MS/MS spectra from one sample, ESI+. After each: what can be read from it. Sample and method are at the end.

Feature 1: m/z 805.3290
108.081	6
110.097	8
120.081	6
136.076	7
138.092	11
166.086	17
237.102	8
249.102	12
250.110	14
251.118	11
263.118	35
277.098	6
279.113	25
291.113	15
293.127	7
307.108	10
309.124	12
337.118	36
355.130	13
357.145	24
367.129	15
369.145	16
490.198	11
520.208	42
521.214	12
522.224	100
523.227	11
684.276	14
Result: C41H49N4O13+; most likely C41H48N4O13 as [M+H]+. No structure assigned. Likely class: Tetrapyrroles and derivatives. Estimated probability 0.94. Energy setting: 27.5.
Fragment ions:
108.081: C7H10N+
110.097: C7H12N+
120.081: C8H10N+
136.076: C8H10NO+
138.092: C8H12NO+
166.086: C9H12NO2+
237.102: C15H13N2O+
249.102: C16H13N2O+
250.110: C16H14N2O+•
251.118: C16H15N2O+
263.118: C17H15N2O+
277.098: C17H13N2O2+
279.113: C17H15N2O2+
291.113: C18H15N2O2+
307.108: C18H15N2O3+
309.124: C18H17N2O3+
337.118: C19H17N2O4+
355.130: C19H19N2O5+
357.145: C19H21N2O5+
367.129: C20H19N2O5+
369.145: C20H21N2O5+
490.198: C27H28N3O6+
520.208: C28H30N3O7+
522.224: C28H32N3O7+
684.276: C34H42N3O12+ (loss of C7H7NO)

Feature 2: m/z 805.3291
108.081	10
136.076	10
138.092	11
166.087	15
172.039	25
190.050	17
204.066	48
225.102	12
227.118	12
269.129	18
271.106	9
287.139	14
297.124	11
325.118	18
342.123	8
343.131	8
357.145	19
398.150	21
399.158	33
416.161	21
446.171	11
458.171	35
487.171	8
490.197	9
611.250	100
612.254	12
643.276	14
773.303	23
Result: C41H48N4O13, [M+H]+: Ep-PxB-5 or an isomer (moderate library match). C=CC1=C(C)C(=Cc2[nH]c(C3c4[nH]c(Cc5[nH]c(C=O)c(C)c5CCOC5OC(CO)C(O)C(O)C5O)c(C)c4C(=O)C3C(=O)OC)c(CCC(=O)O)c2C)NC1=O. Energy setting: 27.5.
Fragment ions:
136.076: C8H10NO+
138.092: C8H12NO+
166.087: C9H12NO2+
190.050: C10H8NO3+
204.066: C11H10NO3+
227.118: C14H15N2O+
269.129: C16H17N2O2+
287.139: C16H19N2O3+
297.124: C17H17N2O3+
325.118: C18H17N2O4+
357.145: C19H21N2O5+
398.150: C24H20N3O3+
399.158: C24H21N3O3+•
416.161: C24H22N3O4+
446.171: C25H24N3O5+
458.171: C26H24N3O5+
487.171: C24H27N2O9+
490.197: C27H28N3O6+
773.303: C40H45N4O12+ (loss of CH4O)

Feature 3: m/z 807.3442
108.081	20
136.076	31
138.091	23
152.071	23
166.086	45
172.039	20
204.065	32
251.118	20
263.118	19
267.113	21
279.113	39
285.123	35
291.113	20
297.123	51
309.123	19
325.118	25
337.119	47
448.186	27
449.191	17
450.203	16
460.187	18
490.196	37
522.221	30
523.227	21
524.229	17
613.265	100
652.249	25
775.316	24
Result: C41H51N4O13+; most likely C41H50N4O13 as [M+H]+. No structure assigned. Likely class: Tetrapyrroles and derivatives. Estimated probability 0.97. Energy setting: 27.5.
Fragment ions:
108.081: C7H10N+
136.076: C8H10NO+
138.091: C8H12NO+
152.071: C8H10NO2+
166.086: C9H12NO2+
172.039: C10H6NO2+
204.065: C11H10NO3+
251.118: C16H15N2O+
263.118: C17H15N2O+
267.113: C16H15N2O2+
279.113: C17H15N2O2+
285.123: C16H17N2O3+
291.113: C18H15N2O2+
297.123: C17H17N2O3+
309.123: C18H17N2O3+
325.118: C18H17N2O4+
337.119: C19H17N2O4+
448.186: C25H26N3O5+
449.191: C22H29N2O8+
450.203: C25H28N3O5+
460.187: C26H26N3O5+
490.196: C27H28N3O6+
522.221: C25H34N2O10+•
523.227: C22H37NO13+•
524.229: C29H34NO8+
Possible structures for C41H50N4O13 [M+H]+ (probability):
C=CC1=C(C)C(Cc2[nH]c(C3c4[nH]c(Cc5[nH]c(C=O)c(C)c5CCOC5OC(CO)C(O)C(O)C5O)c(C)c4C(=O)C3C(=O)OC)c(CCC(=O)O)c2C)NC1=O 0.47
none of these 0.53

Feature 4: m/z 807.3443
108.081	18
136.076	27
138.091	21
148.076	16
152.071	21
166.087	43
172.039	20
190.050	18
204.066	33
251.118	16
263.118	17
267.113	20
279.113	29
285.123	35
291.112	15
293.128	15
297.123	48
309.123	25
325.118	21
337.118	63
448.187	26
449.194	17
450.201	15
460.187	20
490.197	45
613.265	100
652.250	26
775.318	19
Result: C41H51N4O13+; most likely C41H50N4O13 as [M+H]+. No structure assigned. Likely class: Tetrapyrroles and derivatives. Estimated probability 0.98. Energy setting: 27.5.
Fragment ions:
108.081: C7H10N+
136.076: C8H10NO+
138.091: C8H12NO+
148.076: C9H10NO+
152.071: C8H10NO2+
166.087: C9H12NO2+
172.039: C10H6NO2+
190.050: C10H8NO3+
204.066: C11H10NO3+
251.118: C16H15N2O+
263.118: C17H15N2O+
267.113: C16H15N2O2+
279.113: C17H15N2O2+
285.123: C16H17N2O3+
291.112: C18H15N2O2+
297.123: C17H17N2O3+
309.123: C18H17N2O3+
325.118: C18H17N2O4+
337.118: C19H17N2O4+
448.187: C25H26N3O5+
449.194: C22H29N2O8+
450.201: C22H30N2O8+•
460.187: C26H26N3O5+
490.197: C27H28N3O6+
652.250: C33H38N3O11+ (loss of C8H13NO2)
775.318: C40H47N4O12+ (loss of CH4O)
Possible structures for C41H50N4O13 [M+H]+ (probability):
C=CC1=C(C)C(Cc2[nH]c(C3c4[nH]c(Cc5[nH]c(C=O)c(C)c5CCOC5OC(CO)C(O)C(O)C5O)c(C)c4C(=O)C3C(=O)OC)c(CCC(=O)O)c2C)NC1=O 0.47
none of these 0.53

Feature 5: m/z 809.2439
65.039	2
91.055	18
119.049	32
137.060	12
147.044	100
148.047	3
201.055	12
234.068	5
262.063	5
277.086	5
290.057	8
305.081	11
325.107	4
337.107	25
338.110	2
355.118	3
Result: No confident match or formula. Energy setting: 27.5.

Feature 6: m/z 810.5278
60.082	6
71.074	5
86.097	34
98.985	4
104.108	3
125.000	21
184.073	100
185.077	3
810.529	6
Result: Composition C44H77NO10P+; not identified further. Likely class: Glycerophospholipids. Estimated probability 0.99. Energy setting: 27.5.
Fragment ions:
60.082: C3H10N+
86.097: C5H12N+
125.000: C2H6O4P+
184.073: C5H15NO4P+
810.529: C44H77NO10P+ (precursor)
Possible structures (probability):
CCCCCC=CCC1C=CC(=O)C1=CC1OC1CCCC(=O)OC(COC(=O)CCCCCCCCCCCCCCC)COP(=O)(O)OCC[N+](C)(C)C as [M]+ 0.09
CCC=CCC=CC=CC(O)CCCCCCCC(=O)OCC(COP(=O)(O)OCC[N+](C)(C)C)OC(=O)CCCCCCCCc1oc(CCC)c(C)c1C as [M+H]+ 0.05
CCC=CCC=CC=CC(O)CCCCCCCC(=O)OC(COC(=O)CCCCCCCCc1oc(CCC)c(C)c1C)COP(=O)(O)OCC[N+](C)(C)C as [M+H]+ 0.04
CCC=CCC(O)C=CC=CCCCCCCCC(=O)OCC(COP(=O)(O)OCC[N+](C)(C)C)OC(=O)CCCCCCCCc1oc(CCC)c(C)c1C as [M+H]+ 0.03
none of these 0.79

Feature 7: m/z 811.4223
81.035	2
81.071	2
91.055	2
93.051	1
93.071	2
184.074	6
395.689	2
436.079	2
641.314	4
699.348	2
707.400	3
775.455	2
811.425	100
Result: Not annotated. Energy setting: 27.5.

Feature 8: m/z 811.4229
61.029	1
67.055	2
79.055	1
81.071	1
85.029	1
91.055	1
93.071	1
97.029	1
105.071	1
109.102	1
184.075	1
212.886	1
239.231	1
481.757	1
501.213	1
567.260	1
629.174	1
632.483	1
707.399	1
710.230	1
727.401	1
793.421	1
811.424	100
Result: Unassigned. Energy setting: 27.5.

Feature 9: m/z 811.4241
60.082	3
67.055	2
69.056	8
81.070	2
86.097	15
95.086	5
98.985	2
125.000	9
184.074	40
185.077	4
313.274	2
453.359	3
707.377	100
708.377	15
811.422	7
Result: Unassigned. Energy setting: 27.5.

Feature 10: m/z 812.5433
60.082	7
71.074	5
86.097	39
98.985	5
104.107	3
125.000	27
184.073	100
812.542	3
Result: Composition C44H79NO10P+; not identified further. Likely class: Glycerophospholipids. Estimated probability 0.97. Energy setting: 27.5.
Fragment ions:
60.082: C3H10N+
86.097: C5H12N+
98.985: H4O4P+
125.000: C2H6O4P+
184.073: C5H15NO4P+
812.542: C44H79NO10P+ (precursor)

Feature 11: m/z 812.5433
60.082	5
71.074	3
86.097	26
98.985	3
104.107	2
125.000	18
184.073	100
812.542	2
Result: Composition C44H79NO10P+; not identified further. Likely class: Glycerophospholipids. Estimated probability 0.97. Energy setting: 27.5.
Fragment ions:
60.082: C3H10N+
86.097: C5H12N+
125.000: C2H6O4P+
184.073: C5H15NO4P+
812.542: C44H79NO10P+ (precursor)

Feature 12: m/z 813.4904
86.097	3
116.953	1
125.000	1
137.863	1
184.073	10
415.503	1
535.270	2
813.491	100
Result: No annotation. Energy setting: 27.5.

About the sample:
Study organism: Persicaria chinensis
MS platform: Q Exactive
Title: Reference metabolome of Persicaria chinensis, several tissues, redundant spectra removed
